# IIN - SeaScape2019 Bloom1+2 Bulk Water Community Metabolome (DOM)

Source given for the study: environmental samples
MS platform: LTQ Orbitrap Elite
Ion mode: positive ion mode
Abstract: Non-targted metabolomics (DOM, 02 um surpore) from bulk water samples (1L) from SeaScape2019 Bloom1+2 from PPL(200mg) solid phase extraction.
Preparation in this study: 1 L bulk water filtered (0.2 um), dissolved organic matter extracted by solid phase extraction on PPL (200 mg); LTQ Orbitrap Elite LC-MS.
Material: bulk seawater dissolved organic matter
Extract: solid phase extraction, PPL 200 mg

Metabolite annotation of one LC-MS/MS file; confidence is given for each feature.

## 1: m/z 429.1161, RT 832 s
{"data": [[149.0231,38,"C8H5O3+"],[175.0387,6,"C10H7O3+"],[193.0492,22,"C10H9O4+"],[341.0650,32,"C18H13O7+ (loss of C4H8O2)"],[359.0754,32,"C18H15O8+ (loss of C4H6O)"],[385.0912,89,"C20H17O8+ (loss of C2H4O)"],[429.1172,100,"C22H21O9+ precursor"]]}
The ion is C22H21O9+. Class: Carboxylic acids and derivatives. May be an in-source fragment.

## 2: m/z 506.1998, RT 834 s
{"data": [[50.0561,6],[74.9346,7],[91.0578,5],[149.0229,42,"C8H5O3+"],[163.1115,10,"C11H15O+"],[193.0492,100,"C10H9O4+"],[199.0745,7,"C13H11O2+"],[232.1442,6],[262.9226,6],[279.0884,10,"C17H13NO3+•"],[279.1219,93,"C15H19O5+"],[306.1440,7],[331.1734,7,"C16H27O7+"],[341.0676,18],[356.7098,6],[373.4377,6],[385.0907,45],[403.1075,13],[435.0555,7],[471.1682,21]]}
Likely formula C25H28O10 ([M+NH4]+, ion C25H32NO10+).

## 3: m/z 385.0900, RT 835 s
{"data": [[149.0231,100,"C8H5O3+"],[193.0492,5,"C10H9O4+"],[341.0650,38,"C18H13O7+ (loss of C2H4O)"],[359.0756,6,"C18H15O8+ (loss of C2H2)"],[385.0912,34,"C20H17O8+ precursor"]]}
The ion is C20H17O8+. May be an in-source fragment.

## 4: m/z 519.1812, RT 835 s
{"data": [[305.0989,24,"C14H18NaO6+"],[403.0991,15,"C18H20NaO9+"],[403.1721,39,"C20H28NaO7+"],[421.1799,2],[519.1842,100,"C24H32NaO11+ precursor"]]}
Likely formula C24H32O11 ([M+Na]+, ion C24H32NaO11+). Class: Carboxylic acids and derivatives.

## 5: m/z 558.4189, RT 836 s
{"data": [[57.0332,4,"C3H5O+"],[59.0489,79,"C3H7O+"],[99.0801,4,"C6H11O+"],[115.0751,8,"C6H11O2+"],[117.0907,100,"C6H13O2+"],[135.1016,3],[175.1326,30,"C9H19O3+"],[233.1741,7,"C12H25O4+"]]}
Best structure, with high confidence: PPG (9), CC(O)COC(C)COC(C)COC(C)COC(C)COC(C)COC(C)COC(C)COC(C)CO (C27H56O10, [M+NH4]+). Class: Organooxygen compounds.
Candidates for C27H56O10 [M+NH4]+, with the chance of each: PPG (9), CC(O)COC(C)COC(C)COC(C)COC(C)COC(C)COC(C)COC(C)COC(C)CO 96%; something else 4%

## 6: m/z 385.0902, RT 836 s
{"data": [[149.0229,100,"C8H5O3+"],[193.0490,7,"C10H9O4+"],[341.0647,41,"C18H13O7+ (loss of C2H4O)"],[359.0754,11,"C18H15O8+ (loss of C2H2)"],[385.0909,55,"C20H17O8+ precursor"]]}
The ion is C20H17O8+.

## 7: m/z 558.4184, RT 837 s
{"data": [[57.0331,6,"C3H5O+"],[59.0488,83,"C3H7O+"],[99.0801,6,"C6H11O+"],[115.0750,10,"C6H11O2+"],[117.0906,100,"C6H13O2+"],[135.1014,4],[175.1324,28,"C9H19O3+"],[233.1744,10,"C12H25O4+"]]}
Best structure, with high confidence: PPG (9), CC(O)COC(C)COC(C)COC(C)COC(C)COC(C)COC(C)COC(C)COC(C)CO (C27H56O10, [M+NH4]+). Class: Organooxygen compounds.
Candidates for C27H56O10 [M+NH4]+, with the chance of each: PPG (9), CC(O)COC(C)COC(C)COC(C)COC(C)COC(C)COC(C)COC(C)COC(C)CO 96%; something else 4%

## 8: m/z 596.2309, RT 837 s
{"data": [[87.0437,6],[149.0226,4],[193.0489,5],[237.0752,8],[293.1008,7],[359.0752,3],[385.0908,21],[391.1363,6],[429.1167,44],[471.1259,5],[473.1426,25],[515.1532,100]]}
Unknown.

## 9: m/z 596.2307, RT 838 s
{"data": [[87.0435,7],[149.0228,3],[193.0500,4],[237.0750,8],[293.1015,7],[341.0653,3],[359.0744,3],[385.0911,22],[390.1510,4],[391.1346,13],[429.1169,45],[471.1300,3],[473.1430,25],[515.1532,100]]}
Not annotated.

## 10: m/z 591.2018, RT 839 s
{"data": [[149.0225,1],[217.0858,2,"C13H13O3+"],[225.0729,2,"C9H14NaO5+"],[241.0316,3,"C8H10NaO7+"],[255.0838,3,"C10H16NaO6+"],[269.0655,3,"C12H13O7+"],[323.1452,2,"C15H24NaO6+"],[337.1274,13,"C17H21O7+"],[359.1092,3,"C17H20NaO7+"],[377.1198,19,"C17H22NaO8+"],[389.1196,7,"C18H22NaO8+"],[417.1164,2,"C21H21O9+"],[461.1390,2,"C21H26NaO10+"],[475.1197,46,"C21H24NaO11+"],[505.1339,2],[519.1829,3],[519.3130,2],[533.1976,7,"C25H34NaO11+ (loss of C2H2O2)"],[591.2028,100,"C27H36NaO13+ precursor"]]}
Likely formula C27H36O13 ([M+Na]+, ion C27H36NaO13+).

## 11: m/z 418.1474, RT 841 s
{"data": [[69.0694,7,"C5H9+"],[149.0229,71,"C8H5O3+"],[167.0335,3],[217.0850,11,"C13H13O3+"],[235.0957,100,"C13H15O4+"],[383.1111,33,"C21H19O7+ (loss of H2O + NH3)"],[401.1218,36,"C21H21O8+ (loss of NH3)"]]}
Likely formula C21H20O8 ([M+NH4]+, ion C21H24NO8+).
Candidates for C21H20O8 [M+NH4]+, with the chance of each: CC(C)(COC(=O)c1ccc(C(=O)O)cc1)COC(=O)c1ccc(C(=O)O)cc1 17%; CC(C)(COC(=O)c1ccccc1C(=O)O)COC(=O)c1ccccc1C(=O)O 7%; CC(C)(COC(=O)c1cccc(C(=O)O)c1)COC(=O)c1cccc(C(=O)O)c1 7%; 4-[5-(4-carboxybenzoyl)oxypentoxycarbonyl]benzoic acid, O=C(O)c1ccc(C(=O)OCCCCCOC(=O)c2ccc(C(=O)O)cc2)cc1 4%; something else 65%

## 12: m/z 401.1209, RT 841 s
{"data": [[69.0695,10,"C5H9+"],[149.0230,100,"C8H5O3+"],[167.0346,3],[217.0853,7,"C13H13O3+"],[235.0960,51,"C13H15O4+"],[383.1107,9,"C21H19O7+ (loss of H2O)"],[401.1216,14,"C21H21O8+ precursor"]]}
Likely formula C21H20O8 ([M+H]+, ion C21H21O8+).
Candidates for C21H20O8 [M+H]+, with the chance of each: CC(C)(COC(=O)c1ccc(C(=O)O)cc1)COC(=O)c1ccc(C(=O)O)cc1 19%; CC(C)(COC(=O)c1ccccc1C(=O)O)COC(=O)c1ccccc1C(=O)O 12%; CC(C)(COC(=O)c1cccc(C(=O)O)c1)COC(=O)c1cccc(C(=O)O)c1 9%; 4-[5-(4-carboxybenzoyl)oxypentoxycarbonyl]benzoic acid, O=C(O)c1ccc(C(=O)OCCCCCOC(=O)c2ccc(C(=O)O)cc2)cc1 5%; something else 55%

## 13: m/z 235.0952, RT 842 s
{"data": [[69.0695,18,"C5H9+"],[149.0229,100,"C8H5O3+ (loss of C5H10O)"],[167.0334,5,"C8H7O4+ (loss of C5H8)"],[235.0956,32,"C13H15O4+ precursor"]]}
The ion is C13H15O4+.
Candidates for C13H14O4 [M+H]+, with the chance of each: O=C1OCCCCCOC(=O)c2ccccc21 9%; 4,4-dimethyl-3,5-dihydro-2,6-benzodioxonine-1,7-dione, CC1(C)COC(=O)c2ccccc2C(=O)OC1 5%; CC1(C)COC(=O)c2cccc(c2)C(=O)OC1 4%; something else 82%

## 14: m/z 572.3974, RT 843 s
{"data": [[59.0488,24,"C3H7O+"],[103.0749,14,"C5H11O2+"],[117.0905,7,"C6H13O2+"],[131.0698,100,"C6H11O3+"],[193.0491,3],[293.1371,5,"C16H21O5+"],[309.0958,10]]}
Likely formula C27H54O11 ([M+NH4]+, ion C27H58NO11+). Class: Organooxygen compounds.
Candidates for C27H54O11 [M+NH4]+, with the chance of each: CC(O)COC(C)COC(C)COC(C)COC(C)COC(C)COC(C)COC(C)COC(C)C(=O)O (in silico) 21%; CC(O)COC(C)COC(C)COC(C)C(=O)OC(C)COC(C)COC(C)COC(C)COC(C)CO 6%; CC(O)COC(C)COC(C)COC(C)COC(C)COC(C)COC(C)COC(C)COCCC(=O)O 4%; something else 69%

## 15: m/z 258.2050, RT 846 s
{"data": [[163.1477,16,"C12H19+ (loss of C2H9NO3)"],[173.1320,6,"C13H17+ (loss of CH11NO3)"],[180.1742,11,"C12H22N+ (loss of C2H6O3)"],[181.1582,12,"C12H21O+ (loss of C2H7NO2)"],[198.1847,6,"C12H24NO+ (loss of C2H4O2)"],[208.1688,3],[226.1795,100,"C13H24NO2+ (loss of CH4O)"],[227.1635,4]]}
Likely formula C14H27NO3 ([M+H]+, ion C14H28NO3+). Class: Fatty Acyls.
Candidates for C14H27NO3 [M+H]+, with the chance of each: COC(=O)CCCCCCCCCCCC(N)=O (in silico) 9%; 14-amino-14-oxotetradecanoic acid, NC(=O)CCCCCCCCCCCCC(=O)O (in silico) 3%; something else 88%

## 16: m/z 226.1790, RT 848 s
{"data": [[81.0695,6,"C6H9+"],[83.0851,6,"C6H11+"],[93.0695,2,"C7H9+"],[95.0851,6,"C7H11+"],[97.0643,2,"C6H9O+"],[97.1007,5,"C7H13+"],[100.0752,2,"C5H10NO+"],[107.0851,4,"C8H11+"],[111.0799,3,"C7H11O+"],[114.0910,3,"C6H12NO+"],[121.1008,5,"C9H13+"],[124.1117,3,"C8H14N+"],[138.1274,3,"C9H16N+ (loss of C4H8O2)"],[163.1477,25,"C12H19+ (loss of CH5NO2)"],[173.1320,6,"C13H17+ (loss of 2 H2O + NH3)"],[180.1742,43,"C12H22N+ (loss of CH2O2)"],[181.1583,12,"C12H21O+ (loss of CH3NO)"],[190.1583,3,"C13H20N+ (loss of 2 H2O)"],[198.1848,14,"C12H24NO+ (loss of CO)"],[208.1690,5,"C13H22NO+ (loss of H2O)"],[209.1529,2,"C13H21O2+ (loss of NH3)"],[226.1796,100,"C13H24NO2+ precursor"]]}
The ion is C13H24NO2+.

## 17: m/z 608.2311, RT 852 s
{"data": [[87.0439,3],[133.0861,5,"C6H13O3+"],[149.0231,52,"C8H5O3+"],[193.0490,35,"C10H9O4+"],[199.0757,7,"C13H11O2+"],[217.0856,7,"C13H13O3+"],[253.1059,9,"C13H17O5+"],[261.1107,5,"C15H17O4+"],[269.0664,8],[279.1221,100,"C15H19O5+"],[295.0804,73,"C14H15O7+"],[337.1292,3],[341.0654,23,"C18H13O7+"],[385.0907,87,"C20H17O8+"],[403.1005,22,"C20H19O9+"],[429.1166,13,"C22H21O9+"],[467.2236,8],[468.2280,4],[471.1647,29,"C25H27O9+"],[608.2386,7,"C29H38NO13+ precursor"]]}
Likely formula C29H34O13 ([M+NH4]+, ion C29H38NO13+).

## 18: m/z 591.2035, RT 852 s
{"data": [[149.0229,36,"C8H5O3+"],[193.0491,16,"C10H9O4+"],[199.0747,4,"C13H11O2+"],[207.0648,2,"C11H11O4+"],[217.0849,7,"C13H13O3+"],[241.0314,18],[253.1054,2,"C13H17O5+"],[257.0777,3],[261.1107,3,"C15H17O4+"],[269.0650,5,"C12H13O7+"],[279.1219,42,"C15H19O5+"],[295.0806,31,"C14H15O7+"],[337.1283,3,"C17H21O7+"],[341.0643,17,"C18H13O7+"],[351.1790,13,"C19H27O6+"],[385.0908,28,"C20H17O8+"],[403.1003,8,"C20H19O9+"],[429.1167,6,"C22H21O9+"],[471.1646,6,"C25H27O9+"],[475.1194,28],[533.2038,4],[591.2032,100,"C29H35O13+ precursor"]]}
The ion is C29H35O13+. This ion alone may not settle the call.

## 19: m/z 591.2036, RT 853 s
{"data": [[69.0696,3],[149.0230,85,"C8H5O3+"],[193.0491,38,"C10H9O4+"],[199.0749,9,"C13H11O2+"],[207.0646,4],[217.0852,11,"C13H13O3+"],[241.0314,30],[253.1055,8,"C13H17O5+"],[257.0775,4],[261.1120,6,"C15H17O4+"],[269.0648,10,"C12H13O7+"],[279.1221,100,"C15H19O5+"],[295.0805,73,"C14H15O7+"],[341.0648,43,"C18H13O7+"],[351.1798,12,"C19H27O6+"],[385.0909,71,"C20H17O8+"],[403.1019,18,"C20H19O9+"],[429.1172,17,"C22H21O9+"],[471.1663,14],[475.1202,27],[533.1963,3],[591.2031,100,"C29H35O13+ precursor"]]}
The ion is C29H35O13+. This ion alone may not settle the call.

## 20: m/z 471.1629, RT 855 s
{"data": [[69.0695,8,"C5H9+"],[149.0230,100,"C8H5O3+"],[193.0491,37,"C10H9O4+"],[199.0749,10,"C13H11O2+"],[217.0854,35,"C13H13O3+"],[255.0859,3],[261.1115,13,"C15H17O4+"],[341.0648,38,"C18H13O7+"],[355.0805,4,"C19H15O7+"],[359.0752,10,"C18H15O8+"],[385.0909,28,"C20H17O8+ (loss of C5H10O)"],[403.1013,6,"C20H19O9+ (loss of C5H8)"],[471.1639,27,"C25H27O9+ precursor"]]}
Best ion formula, uncertain: C25H27O9+. This ion alone may not settle the call.
